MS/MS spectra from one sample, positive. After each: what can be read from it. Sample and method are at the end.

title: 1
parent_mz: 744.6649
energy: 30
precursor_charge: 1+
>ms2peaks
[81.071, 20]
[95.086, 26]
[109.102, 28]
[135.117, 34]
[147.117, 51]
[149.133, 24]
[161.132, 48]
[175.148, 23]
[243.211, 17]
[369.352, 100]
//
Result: Lipid: CE 24:5 (C51H82O2, [M+NH4]+). Observed at 1717 s.

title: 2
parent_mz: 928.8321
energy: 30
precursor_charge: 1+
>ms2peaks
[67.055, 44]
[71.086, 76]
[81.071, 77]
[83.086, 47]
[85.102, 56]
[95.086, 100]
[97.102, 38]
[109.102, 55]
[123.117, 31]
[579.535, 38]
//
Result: Assigned ions: 95.086 C7H11+, 81.071 C6H9+, 71.086 C5H11+. C59H110NO6+; most likely C59H106O6 as [M+NH4]+. No structure assigned. Class: Glycerolipids. Observed at 1722 s.

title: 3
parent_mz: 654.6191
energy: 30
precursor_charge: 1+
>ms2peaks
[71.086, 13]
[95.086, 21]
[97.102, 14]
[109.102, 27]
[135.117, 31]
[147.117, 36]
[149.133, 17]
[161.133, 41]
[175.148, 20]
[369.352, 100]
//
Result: Assigned ions: 369.352 C27H45+, 161.133 C12H17+. Fragments are those of a cholesteryl ester. Mass fits CE 17:1, C44H76O2, as [M+NH4]+. Double-bond position and branching are not determined. Observed at 1723 s.

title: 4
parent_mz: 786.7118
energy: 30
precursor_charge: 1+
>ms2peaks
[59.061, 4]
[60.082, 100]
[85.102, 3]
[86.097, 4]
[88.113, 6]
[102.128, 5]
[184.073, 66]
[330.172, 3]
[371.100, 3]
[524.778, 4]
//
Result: Unassigned. Observed at 1725 s.

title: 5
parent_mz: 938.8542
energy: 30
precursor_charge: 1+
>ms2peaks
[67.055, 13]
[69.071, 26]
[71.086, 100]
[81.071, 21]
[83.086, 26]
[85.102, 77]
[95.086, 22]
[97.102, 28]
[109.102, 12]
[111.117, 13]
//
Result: The ion is C61H112NO5+. This ion alone may not settle the call. Observed at 1726 s.

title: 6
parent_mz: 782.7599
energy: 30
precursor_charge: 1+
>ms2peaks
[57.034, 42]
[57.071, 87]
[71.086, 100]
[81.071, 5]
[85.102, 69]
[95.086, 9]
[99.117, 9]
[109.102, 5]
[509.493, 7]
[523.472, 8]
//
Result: C49H100NO5+; most likely C49H96O5 as [M+NH4]+. No structure assigned. Class: Glycerolipids. Observed at 1726 s.

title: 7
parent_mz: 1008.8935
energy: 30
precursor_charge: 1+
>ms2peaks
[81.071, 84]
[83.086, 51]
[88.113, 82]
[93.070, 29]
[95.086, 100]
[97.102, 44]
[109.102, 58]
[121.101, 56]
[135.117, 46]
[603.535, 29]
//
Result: Peaks explained: 121.101 C9H13+, 109.102 C8H13+, 95.086 C7H11+, 81.071 C6H9+. The ion is C65H118NO6+. Observed at 1726 s.

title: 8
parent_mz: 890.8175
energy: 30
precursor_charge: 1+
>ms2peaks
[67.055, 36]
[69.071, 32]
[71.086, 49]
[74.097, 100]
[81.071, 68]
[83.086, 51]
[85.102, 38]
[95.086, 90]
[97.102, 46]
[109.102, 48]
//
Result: Fragments: 95.086 C7H11+, 83.086 C6H11+, 81.071 C6H9+, 71.086 C5H11+. The ion is C56H108NO6+. Class: Glycerolipids. Observed at 1728 s.

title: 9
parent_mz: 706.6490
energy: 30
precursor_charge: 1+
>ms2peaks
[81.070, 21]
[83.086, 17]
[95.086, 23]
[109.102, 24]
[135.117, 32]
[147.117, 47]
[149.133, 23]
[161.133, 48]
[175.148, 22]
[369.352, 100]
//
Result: Fragment formulas: 369.352 C27H45+, 161.133 C12H17+. CE 21:3, C48H80O2, [M+NH4]+; cholesteryl ester by its class-specific fragments. Observed at 1728 s.

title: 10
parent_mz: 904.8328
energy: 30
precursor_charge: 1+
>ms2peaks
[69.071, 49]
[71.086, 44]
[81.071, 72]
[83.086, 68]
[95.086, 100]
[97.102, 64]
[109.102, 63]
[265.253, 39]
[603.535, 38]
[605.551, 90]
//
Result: Assigned ions: 605.551 C39H73O4+, 95.086 C7H11+, 83.086 C6H11+, 81.071 C6H9+. Level 3: TG 54:2 | C57H106O6 | [M+NH4]+. Observed at 1730 s.

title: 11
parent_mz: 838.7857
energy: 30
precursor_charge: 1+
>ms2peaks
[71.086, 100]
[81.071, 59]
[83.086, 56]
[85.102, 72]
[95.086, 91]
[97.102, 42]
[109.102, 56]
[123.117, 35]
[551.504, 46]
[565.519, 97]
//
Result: Assigned ions: 565.519 C36H69O4+, 95.086 C7H11+, 85.102 C6H13+, 83.086 C6H11+, 81.071 C6H9+, 71.086 C5H11+. Lipid: TG 49:0 (C52H100O6, [M+NH4]+). Observed at 1730 s.

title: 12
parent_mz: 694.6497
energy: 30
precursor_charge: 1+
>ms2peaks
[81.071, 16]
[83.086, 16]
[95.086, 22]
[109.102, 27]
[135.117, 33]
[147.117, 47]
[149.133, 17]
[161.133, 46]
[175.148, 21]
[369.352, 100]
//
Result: Lipid: CE 20:2 (C47H80O2, [M+NH4]+). Observed at 1734 s.

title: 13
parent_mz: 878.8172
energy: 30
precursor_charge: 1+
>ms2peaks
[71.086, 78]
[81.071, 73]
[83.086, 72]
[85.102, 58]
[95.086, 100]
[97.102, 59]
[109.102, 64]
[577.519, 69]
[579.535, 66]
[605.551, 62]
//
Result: Assigned ions: 95.086 C7H11+, 81.071 C6H9+, 71.086 C5H11+. triacylglycerol; TG 52:1; C55H104O6; [M+NH4]+. Observed at 1735 s.

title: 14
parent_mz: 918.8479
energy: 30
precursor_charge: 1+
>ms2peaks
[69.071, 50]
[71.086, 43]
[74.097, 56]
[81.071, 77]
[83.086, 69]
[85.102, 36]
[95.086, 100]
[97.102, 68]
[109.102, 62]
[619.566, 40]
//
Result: Main product ions: 95.086 C7H11+, 81.071 C6H9+. The ion is C58H112NO6+. Class: Glycerolipids. Observed at 1736 s.

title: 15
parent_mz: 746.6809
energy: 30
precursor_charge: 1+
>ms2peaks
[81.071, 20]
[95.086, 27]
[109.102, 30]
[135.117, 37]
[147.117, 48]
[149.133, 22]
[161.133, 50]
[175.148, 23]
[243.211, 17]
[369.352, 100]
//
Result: Fragments: 369.352 C27H45+, 161.133 C12H17+. cholesteryl ester; CE 24:4; C51H84O2; [M+NH4]+. The chain is known only by its carbons and double bonds. Observed at 1736 s.

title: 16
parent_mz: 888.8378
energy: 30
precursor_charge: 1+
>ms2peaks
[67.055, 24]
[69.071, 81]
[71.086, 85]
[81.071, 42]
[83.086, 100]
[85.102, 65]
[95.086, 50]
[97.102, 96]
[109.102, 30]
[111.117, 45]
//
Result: Peaks explained: 97.102 C7H13+, 83.086 C6H11+. Best ion formula, uncertain: C57H110NO5+. Observed at 1736 s.

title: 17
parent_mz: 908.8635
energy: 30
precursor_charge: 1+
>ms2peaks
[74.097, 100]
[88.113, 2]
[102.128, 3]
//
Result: The ion is C57H114NO6+. Class: Glycerolipids. Observed at 1736 s.

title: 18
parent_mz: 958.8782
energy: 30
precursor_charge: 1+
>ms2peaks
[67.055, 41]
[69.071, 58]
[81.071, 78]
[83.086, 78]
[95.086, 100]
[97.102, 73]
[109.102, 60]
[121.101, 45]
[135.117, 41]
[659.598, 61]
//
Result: Main product ions: 659.598 C43H79O4+, 109.102 C8H13+, 97.102 C7H13+, 95.086 C7H11+, 83.086 C6H11+, 81.071 C6H9+. The ion is C61H116NO6+. Class: Glycerolipids. Observed at 1739 s.

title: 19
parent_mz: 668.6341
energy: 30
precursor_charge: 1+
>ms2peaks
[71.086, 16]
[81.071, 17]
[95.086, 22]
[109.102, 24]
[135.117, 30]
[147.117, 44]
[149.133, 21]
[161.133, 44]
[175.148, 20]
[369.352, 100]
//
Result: Fragments: 369.352 C27H45+, 161.133 C12H17+, 147.117 C11H15+. Level 3: CE 18:1 | C45H78O2 | [M+NH4]+. Double-bond position and branching are not determined. Observed at 1741 s.

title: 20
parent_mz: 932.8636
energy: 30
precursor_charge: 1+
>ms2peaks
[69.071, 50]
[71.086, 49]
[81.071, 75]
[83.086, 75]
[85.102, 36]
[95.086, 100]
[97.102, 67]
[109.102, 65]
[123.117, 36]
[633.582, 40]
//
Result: Main product ions: 95.086 C7H11+, 83.086 C6H11+, 81.071 C6H9+. The ion is C59H114NO6+. Observed at 1743 s.

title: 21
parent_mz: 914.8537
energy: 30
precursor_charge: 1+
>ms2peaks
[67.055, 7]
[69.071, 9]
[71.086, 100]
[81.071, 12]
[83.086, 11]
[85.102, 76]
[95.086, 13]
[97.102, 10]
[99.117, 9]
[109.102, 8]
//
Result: Fragments: 85.102 C6H13+, 71.086 C5H11+. C59H112NO5+; most likely C59H108O5 as [M+NH4]+. No structure assigned. Class: Glycerolipids. Observed at 1744 s.

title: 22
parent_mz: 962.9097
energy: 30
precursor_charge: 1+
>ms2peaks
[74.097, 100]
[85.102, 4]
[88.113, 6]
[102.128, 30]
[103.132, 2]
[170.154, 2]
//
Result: The ion is C61H120NO6+. Class: Glycerolipids. Observed at 1748 s.

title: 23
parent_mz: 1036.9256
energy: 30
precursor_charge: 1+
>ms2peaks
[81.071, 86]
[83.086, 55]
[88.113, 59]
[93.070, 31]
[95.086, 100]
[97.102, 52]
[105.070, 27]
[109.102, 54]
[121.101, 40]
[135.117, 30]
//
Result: Main product ions: 95.086 C7H11+, 81.071 C6H9+. The ion is C67H122NO6+. Class: Glycerolipids. Observed at 1748 s.

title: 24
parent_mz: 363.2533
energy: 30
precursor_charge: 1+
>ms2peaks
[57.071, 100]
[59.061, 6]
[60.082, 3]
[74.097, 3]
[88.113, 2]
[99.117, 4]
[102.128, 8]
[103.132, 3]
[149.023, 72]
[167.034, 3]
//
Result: Unassigned. Observed at 1749 s.

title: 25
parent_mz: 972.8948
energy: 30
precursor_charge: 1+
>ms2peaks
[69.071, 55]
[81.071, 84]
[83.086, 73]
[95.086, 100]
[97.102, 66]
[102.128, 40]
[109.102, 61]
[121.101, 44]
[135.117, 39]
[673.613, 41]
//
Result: Assigned ions: 109.102 C8H13+, 97.102 C7H13+, 95.086 C7H11+, 83.086 C6H11+, 81.071 C6H9+, 69.071 C5H9+. The ion is C62H118NO6+. Class: Glycerolipids. Observed at 1750 s.

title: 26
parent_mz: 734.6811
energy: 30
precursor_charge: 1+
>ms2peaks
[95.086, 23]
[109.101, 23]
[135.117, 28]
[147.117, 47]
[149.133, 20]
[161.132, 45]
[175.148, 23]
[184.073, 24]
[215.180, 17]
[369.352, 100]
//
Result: Lipid: CE 23:3 (C50H84O2, [M+NH4]+). Observed at 1751 s.

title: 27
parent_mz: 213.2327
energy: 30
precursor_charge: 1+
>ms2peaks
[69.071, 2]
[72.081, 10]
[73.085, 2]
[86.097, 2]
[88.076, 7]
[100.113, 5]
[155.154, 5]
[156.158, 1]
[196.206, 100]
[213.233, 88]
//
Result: Peaks explained: 196.206 C13H26N+, 72.081 C4H10N+. C13H29N2+; most likely C13H28N2 as [M+H]+. No structure assigned. Class: Organonitrogen compounds. Observed at 1753 s.
Possible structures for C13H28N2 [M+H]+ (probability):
- CCCCCC=CCCCNCCCN: 0.30
- CC(C)=CCCC(C)CNCCCCN: 0.03
- none of these: 0.67

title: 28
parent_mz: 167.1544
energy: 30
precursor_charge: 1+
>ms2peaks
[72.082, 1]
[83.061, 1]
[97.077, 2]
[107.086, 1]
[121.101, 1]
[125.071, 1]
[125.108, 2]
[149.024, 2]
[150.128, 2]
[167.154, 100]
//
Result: Main product ions: 150.128 C10H16N+, 97.077 C5H9N2+. The ion is C10H19N2+. Observed at 1753 s.

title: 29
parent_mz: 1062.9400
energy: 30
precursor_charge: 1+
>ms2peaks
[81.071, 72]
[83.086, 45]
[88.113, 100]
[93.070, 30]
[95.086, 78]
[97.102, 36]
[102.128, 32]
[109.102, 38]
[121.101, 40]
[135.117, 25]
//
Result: Peaks explained: 95.086 C7H11+, 83.086 C6H11+, 81.071 C6H9+. The ion is C69H124NO6+. Class: Glycerolipids. Observed at 1754 s.

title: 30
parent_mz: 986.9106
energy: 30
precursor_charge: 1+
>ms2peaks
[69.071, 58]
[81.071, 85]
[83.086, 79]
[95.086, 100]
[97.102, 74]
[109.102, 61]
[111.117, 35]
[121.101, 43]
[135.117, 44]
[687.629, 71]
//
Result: Assigned ions: 687.629 C45H83O4+, 109.102 C8H13+, 97.102 C7H13+, 95.086 C7H11+, 83.086 C6H11+, 81.071 C6H9+. The ion is C63H120NO6+. Observed at 1756 s.

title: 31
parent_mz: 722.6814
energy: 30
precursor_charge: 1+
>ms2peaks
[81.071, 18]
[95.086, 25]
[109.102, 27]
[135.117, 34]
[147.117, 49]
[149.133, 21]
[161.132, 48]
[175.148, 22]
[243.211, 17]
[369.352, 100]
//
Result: Peaks explained: 369.352 C27H45+, 147.117 C11H15+. cholesteryl ester; CE 22:2; C49H84O2; [M+NH4]+. Observed at 1757 s.

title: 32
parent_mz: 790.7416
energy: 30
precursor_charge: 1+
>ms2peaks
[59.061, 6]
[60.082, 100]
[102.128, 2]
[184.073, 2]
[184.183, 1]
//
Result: Unknown. Observed at 1762 s.

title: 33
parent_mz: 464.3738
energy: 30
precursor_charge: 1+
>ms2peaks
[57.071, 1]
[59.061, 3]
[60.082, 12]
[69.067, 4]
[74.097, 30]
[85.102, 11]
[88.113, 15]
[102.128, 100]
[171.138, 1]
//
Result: Main product ions: 102.128 C6H16N+, 88.113 C5H14N+, 85.102 C6H13+, 74.097 C4H12N+, 60.082 C3H10N+. The ion is best explained as C28H50NO4+. Observed at 1764 s.

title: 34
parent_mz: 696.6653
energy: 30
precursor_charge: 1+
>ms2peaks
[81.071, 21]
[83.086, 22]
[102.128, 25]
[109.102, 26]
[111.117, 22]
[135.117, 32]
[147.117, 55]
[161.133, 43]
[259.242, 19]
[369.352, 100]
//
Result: Fragments: 369.352 C27H45+, 161.133 C12H17+, 147.117 C11H15+. The ion is C47H86NO2+. Class: Steroids and steroid derivatives. Observed at 1766 s.

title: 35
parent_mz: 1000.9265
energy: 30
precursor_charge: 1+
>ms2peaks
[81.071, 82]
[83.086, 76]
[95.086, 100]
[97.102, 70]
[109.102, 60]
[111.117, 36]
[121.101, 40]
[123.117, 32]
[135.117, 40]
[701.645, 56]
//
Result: Main product ions: 95.086 C7H11+, 81.071 C6H9+. The ion is C64H122NO6+. Class: Glycerolipids. Observed at 1768 s.

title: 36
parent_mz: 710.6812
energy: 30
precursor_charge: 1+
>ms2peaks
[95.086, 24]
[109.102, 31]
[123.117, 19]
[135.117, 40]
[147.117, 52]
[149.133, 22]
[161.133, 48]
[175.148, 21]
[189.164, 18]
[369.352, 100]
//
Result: The ion is C48H88NO2+. Class: Steroids and steroid derivatives. Observed at 1768 s.

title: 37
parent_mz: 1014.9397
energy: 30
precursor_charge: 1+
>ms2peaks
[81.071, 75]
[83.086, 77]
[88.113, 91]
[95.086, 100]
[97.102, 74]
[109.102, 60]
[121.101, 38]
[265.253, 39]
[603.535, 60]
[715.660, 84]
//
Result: Fragments: 715.660 C47H87O4+, 95.086 C7H11+, 83.086 C6H11+. The ion is C65H124NO6+. Class: Glycerolipids. Observed at 1771 s.

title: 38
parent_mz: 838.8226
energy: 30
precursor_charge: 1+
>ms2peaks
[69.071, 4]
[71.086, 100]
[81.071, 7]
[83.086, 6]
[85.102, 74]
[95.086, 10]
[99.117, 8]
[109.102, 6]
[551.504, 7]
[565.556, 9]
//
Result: Best ion formula, uncertain: C53H108NO5+. Observed at 1773 s.

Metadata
Organism: Homo sapiens
Instrument: Thermo Q Exactive Orbitrap
Preparation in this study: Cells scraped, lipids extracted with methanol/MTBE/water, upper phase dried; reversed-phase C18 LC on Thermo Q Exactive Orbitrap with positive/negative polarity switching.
Strain: MiaPaCa-2
Extract: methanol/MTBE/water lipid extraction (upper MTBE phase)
Material: pancreatic cancer cells
This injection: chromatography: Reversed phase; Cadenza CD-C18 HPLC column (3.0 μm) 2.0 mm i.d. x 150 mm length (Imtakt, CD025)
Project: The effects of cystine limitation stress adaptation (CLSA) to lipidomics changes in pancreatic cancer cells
